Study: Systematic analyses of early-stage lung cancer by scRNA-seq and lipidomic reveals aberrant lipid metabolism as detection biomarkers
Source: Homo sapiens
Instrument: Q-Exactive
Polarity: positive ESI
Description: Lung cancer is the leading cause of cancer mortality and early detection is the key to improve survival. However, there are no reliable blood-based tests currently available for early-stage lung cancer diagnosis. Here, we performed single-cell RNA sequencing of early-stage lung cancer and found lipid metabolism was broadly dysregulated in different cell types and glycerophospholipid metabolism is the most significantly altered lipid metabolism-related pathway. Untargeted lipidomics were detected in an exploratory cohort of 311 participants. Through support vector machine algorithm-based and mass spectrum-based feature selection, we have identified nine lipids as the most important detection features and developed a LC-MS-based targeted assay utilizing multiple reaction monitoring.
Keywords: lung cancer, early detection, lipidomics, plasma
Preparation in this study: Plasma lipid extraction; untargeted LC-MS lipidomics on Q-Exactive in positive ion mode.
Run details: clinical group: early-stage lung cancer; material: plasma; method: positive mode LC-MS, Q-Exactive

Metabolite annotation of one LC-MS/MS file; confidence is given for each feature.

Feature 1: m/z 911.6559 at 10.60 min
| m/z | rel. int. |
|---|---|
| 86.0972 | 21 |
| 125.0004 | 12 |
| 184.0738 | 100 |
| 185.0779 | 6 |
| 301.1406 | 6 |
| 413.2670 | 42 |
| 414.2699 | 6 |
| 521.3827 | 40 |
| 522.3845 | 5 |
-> Unassigned.

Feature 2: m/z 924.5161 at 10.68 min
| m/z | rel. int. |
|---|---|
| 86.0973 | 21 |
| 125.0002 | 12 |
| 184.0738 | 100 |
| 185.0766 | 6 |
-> No annotation.

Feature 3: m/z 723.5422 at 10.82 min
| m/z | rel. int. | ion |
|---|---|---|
| 59.0614 | 18 | C2H7N2+ |
| 86.0971 | 8 | C5H12N+ |
| 88.1128 | 100 | C5H14N+ |
| 102.1285 | 15 | C6H16N+ |
| 146.9822 | 6 | C2H5NaO4P+ |
| 171.0805 | 10 | C12H11O+ |
| 540.4767 | 14 | C34H63NNaO2+ |
| 664.4676 | 5 | C36H68NNaO6P+ loss of C3H9N |
| 723.5405 | 15 | C39H77N2NaO6P+ (precursor) |
-> [M+Na]+ of SM 34:2;O2, C39H77N2O6P.

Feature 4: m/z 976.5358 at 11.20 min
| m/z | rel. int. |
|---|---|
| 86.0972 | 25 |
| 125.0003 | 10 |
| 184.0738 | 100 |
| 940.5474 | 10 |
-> No annotation.

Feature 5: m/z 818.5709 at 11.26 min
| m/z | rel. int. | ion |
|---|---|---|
| 73.0291 | 8 | C3H5O2+ |
| 86.0974 | 21 | C5H12N+ |
| 125.0004 | 11 | C2H6O4P+ |
| 184.0739 | 100 |  |
-> Composition C47H81NO8P+; not identified further.

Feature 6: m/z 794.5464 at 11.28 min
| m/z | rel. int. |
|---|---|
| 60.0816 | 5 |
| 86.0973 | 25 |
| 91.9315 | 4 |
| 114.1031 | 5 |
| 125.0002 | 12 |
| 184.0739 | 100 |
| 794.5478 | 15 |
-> Unknown.

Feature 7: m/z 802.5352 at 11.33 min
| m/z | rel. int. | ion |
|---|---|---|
| 57.0709 | 5 | C4H9+ |
| 59.0613 | 5 |  |
| 67.0551 | 5 | C5H7+ |
| 71.0738 | 7 |  |
| 71.0864 | 4 | C5H11+ |
| 79.0551 | 7 | C6H7+ |
| 81.0711 | 5 | C6H9+ |
| 86.0972 | 77 | C5H12N+ |
| 91.0548 | 6 | C7H7+ |
| 91.9298 | 12 |  |
| 95.0861 | 7 | C7H11+ |
| 125.0002 | 13 |  |
| 146.9821 | 74 | C2H5NaO4P+ |
| 184.0738 | 100 |  |
| 185.0775 | 5 |  |
| 413.2640 | 12 |  |
| 619.4681 | 37 |  |
| 620.4765 | 6 |  |
| 743.4649 | 26 | C41H69NaO8P+ loss of C3H9N |
| 744.4639 | 5 | C40H68NNaO8P+ loss of C4H10 |
| 802.5355 | 66 | C44H78NNaO8P+ (precursor) |
-> Composition C44H78NNaO8P+; not identified further. Class: Glycerophospholipids.

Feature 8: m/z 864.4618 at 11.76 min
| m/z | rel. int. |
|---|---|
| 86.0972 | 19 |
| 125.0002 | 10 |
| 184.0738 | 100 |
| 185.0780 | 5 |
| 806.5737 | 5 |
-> Unassigned.

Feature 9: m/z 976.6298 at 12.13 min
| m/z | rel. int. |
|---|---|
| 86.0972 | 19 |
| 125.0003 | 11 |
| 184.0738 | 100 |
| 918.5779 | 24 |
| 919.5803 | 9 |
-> Not annotated.

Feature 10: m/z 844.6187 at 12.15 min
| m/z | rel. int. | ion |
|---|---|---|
| 60.0816 | 5 | C3H10N+ |
| 82.0659 | 5 | C5H8N+ |
| 86.0972 | 28 | C5H12N+ |
| 95.0864 | 4 | C7H11+ |
| 125.0003 | 10 | C2H6O4P+ |
| 162.9558 | 7 |  |
| 184.0739 | 100 |  |
| 185.0779 | 7 |  |
| 252.2695 | 7 | C17H34N+ |
| 264.2689 | 83 | C18H34N+ |
| 265.2722 | 9 |  |
| 282.2796 | 6 | C18H36NO+ |
| 502.5005 | 6 | C34H64NO+ |
| 520.5131 | 5 | C34H66NO2+ |
| 785.4544 | 8 |  |
-> Level 3: PC O-42:8 | C50H86NO7P | [M+H]+. Only the total of carbons and double bonds is known.

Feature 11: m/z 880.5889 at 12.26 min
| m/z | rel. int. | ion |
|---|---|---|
| 67.0551 | 18 | C5H7+ |
| 67.0605 | 4 |  |
| 69.0707 | 8 | C5H9+ |
| 71.0864 | 13 | C5H11+ |
| 79.0549 | 5 | C6H7+ |
| 81.0707 | 26 | C6H9+ |
| 83.0864 | 7 | C6H11+ |
| 85.1019 | 8 | C6H13+ |
| 86.0971 | 14 |  |
| 93.0707 | 7 | C7H9+ |
| 95.0862 | 26 | C7H11+ |
| 97.1018 | 5 | C7H13+ |
| 109.1018 | 11 | C8H13+ |
| 123.1173 | 6 | C9H15+ |
| 125.0000 | 6 | C2H6O4P+ |
| 184.0738 | 65 |  |
| 185.0772 | 6 |  |
| 603.5359 | 100 | C39H71O4+ |
| 604.5395 | 30 |  |
-> Composition C45H87NO13P+; not identified further.

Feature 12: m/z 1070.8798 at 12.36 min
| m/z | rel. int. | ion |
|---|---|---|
| 81.0706 | 13 | C6H9+ |
| 85.1020 | 10 | C6H13+ |
| 95.0864 | 18 | C7H11+ |
| 127.1124 | 18 | C8H15O+ |
| 155.1433 | 25 | C10H19O+ |
| 184.0732 | 18 |  |
| 355.2846 | 100 | C21H39O4+ |
| 356.2888 | 32 |  |
| 383.3161 | 54 | C23H43O4+ |
| 384.3218 | 17 |  |
| 544.4553 | 10 |  |
-> Ion formula probably C62H120NO12+.

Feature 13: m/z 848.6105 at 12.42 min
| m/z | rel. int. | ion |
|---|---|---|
| 86.0972 | 21 | C5H12N+ |
| 91.9292 | 4 |  |
| 125.0003 | 11 | C2H6O4P+ |
| 184.0739 | 100 |  |
| 185.0774 | 4 |  |
| 568.3409 | 4 | C30H51NO7P+ |
| 790.5786 | 6 | C46H81NO7P+ loss of C3H6O |
-> Ion C49H87NO8P+, likely [M+H]+ of C49H86NO8P; structure open. Class: Glycerophospholipids.

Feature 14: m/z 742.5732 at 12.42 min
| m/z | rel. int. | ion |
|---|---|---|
| 86.0972 | 16 | C5H12N+ |
| 125.0004 | 9 | C2H6O4P+ |
| 184.0739 | 100 |  |
| 742.5746 | 10 | C42H81NO7P+ (precursor) |
-> Level 3: PC O-34:3 | C42H80NO7P | [M+H]+.

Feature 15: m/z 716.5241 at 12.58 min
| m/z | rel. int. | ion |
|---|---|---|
| 57.0709 | 10 | C4H9+ |
| 63.9456 | 4 |  |
| 67.0551 | 20 | C5H7+ |
| 69.0708 | 9 | C5H9+ |
| 71.0864 | 14 | C5H11+ |
| 79.0551 | 4 | C6H7+ |
| 81.0707 | 26 | C6H9+ |
| 83.0863 | 9 | C6H11+ |
| 85.1020 | 8 | C6H13+ |
| 86.0972 | 16 | C5H12N+ |
| 93.0706 | 5 | C7H9+ |
| 95.0863 | 24 | C7H11+ |
| 97.1019 | 5 | C7H13+ |
| 109.1019 | 12 | C8H13+ |
| 123.1174 | 6 | C9H15+ |
| 125.0003 | 9 | C2H6O4P+ |
| 184.0739 | 100 |  |
| 306.2796 | 4 | C20H36NO+ |
| 575.5049 | 90 | C37H67O4+ |
| 576.5085 | 25 |  |
-> Composition C39H75NO8P+; not identified further.

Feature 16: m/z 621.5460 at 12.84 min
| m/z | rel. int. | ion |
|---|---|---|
| 55.0552 | 5 | C4H7+ |
| 57.0709 | 26 | C4H9+ |
| 59.0613 | 10 |  |
| 67.0551 | 18 | C5H7+ |
| 69.0709 | 23 | C5H9+ |
| 71.0864 | 53 | C5H11+ |
| 81.0707 | 33 | C6H9+ |
| 83.0864 | 26 | C6H11+ |
| 85.1020 | 18 | C6H13+ |
| 88.1130 | 2 |  |
| 91.9291 | 10 |  |
| 93.0706 | 3 | C7H9+ |
| 95.0863 | 37 | C7H11+ |
| 97.1017 | 19 | C7H13+ |
| 99.0812 | 13 | C6H11O+ |
| 107.0861 | 2 | C8H11+ |
| 109.1019 | 23 | C8H13+ |
| 111.1174 | 10 | C8H15+ |
| 123.1173 | 8 | C9H15+ |
| 127.1118 | 3 | C8H15O+ |
| 133.1017 | 2 | C10H13+ |
| 149.1336 | 3 | C11H17+ |
| 197.0974 | 2 | C14H13O+ |
| 299.2583 | 9 | C18H35O3+ |
| 621.5465 | 100 | C39H73O5+ (precursor) |
-> Composition C39H73O5+; not identified further. Class: Glycerolipids.

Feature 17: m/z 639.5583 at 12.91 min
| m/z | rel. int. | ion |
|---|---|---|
| 55.0552 | 4 | C4H7+ |
| 57.0708 | 32 | C4H9+ |
| 67.0550 | 16 | C5H7+ |
| 69.0708 | 26 | C5H9+ |
| 71.0864 | 35 | C5H11+ |
| 81.0707 | 26 | C6H9+ |
| 83.0863 | 23 | C6H11+ |
| 85.1021 | 32 | C6H13+ |
| 91.9287 | 15 |  |
| 95.0863 | 35 | C7H11+ |
| 97.1021 | 25 | C7H13+ |
| 99.0812 | 4 | C6H11O+ |
| 107.0861 | 4 | C8H11+ |
| 109.1023 | 24 | C8H13+ |
| 113.0967 | 15 | C7H13O+ |
| 135.1172 | 4 | C10H15+ |
| 299.2595 | 12 | C18H35O3+ |
| 341.3056 | 62 | C21H41O3+ |
| 342.3079 | 7 |  |
| 355.2861 | 33 | C21H39O4+ |
| 621.5466 | 100 | C39H73O5+ loss of H2O |
| 622.5491 | 26 |  |
-> Composition C39H75O6+; not identified further.

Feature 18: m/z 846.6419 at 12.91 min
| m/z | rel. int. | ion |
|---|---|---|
| 86.0972 | 20 | C5H12N+ |
| 125.0003 | 11 | C2H6O4P+ |
| 184.0739 | 100 |  |
| 185.0769 | 6 |  |
-> Level 3: PC O-42:7 | C50H88NO7P | [M+H]+. Sum composition; the individual chains are not resolved.
